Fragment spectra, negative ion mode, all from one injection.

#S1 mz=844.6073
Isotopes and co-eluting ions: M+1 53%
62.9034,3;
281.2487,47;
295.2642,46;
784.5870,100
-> Ion C46H87NO10P-, likely [M+HCOO]- of C45H86NO8P; structure open. Class: Glycerophospholipids. RT 924 s. CE 21.5.
Annotated peaks: 281.2487: C18H33O2- | 295.2642: C19H35O2- | 784.5870: C44H83NO8P-

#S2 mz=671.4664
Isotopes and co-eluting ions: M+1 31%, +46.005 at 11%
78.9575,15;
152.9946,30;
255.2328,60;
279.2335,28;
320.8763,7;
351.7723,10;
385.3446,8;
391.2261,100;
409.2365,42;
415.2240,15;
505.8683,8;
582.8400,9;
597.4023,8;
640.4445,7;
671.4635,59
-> phosphatidic acid; PA 16:0_18:2; C37H69O8P; [M-H]-. Double-bond positions are not determined. RT 926 s. CE 21.5.
Annotated peaks: 255.2328: C16H31O2- | 279.2335: C18H31O2- | 391.2261: C19H36O6P- | 409.2365: C19H38O7P- | 671.4635: C37H68O8P- precursor

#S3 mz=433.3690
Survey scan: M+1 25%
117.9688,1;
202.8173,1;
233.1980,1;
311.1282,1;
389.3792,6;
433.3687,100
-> Composition C28H49O3-; not identified further. RT 927 s. CE 21.5.
Annotated peaks: 389.3792: C27H49O- | 433.3687: C28H49O3- precursor

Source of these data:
Sample origin: Solanum lycopersicum
Instrument: Thermo Q Exactive Plus Orbitrap
Sample: treatment: hypoxia (48 h waterlogging); extract: isopropanol/chloroform/methanol lipid extraction; material: roots; method: C30 reversed phase, negative mode; strain: Moneymaker
Project: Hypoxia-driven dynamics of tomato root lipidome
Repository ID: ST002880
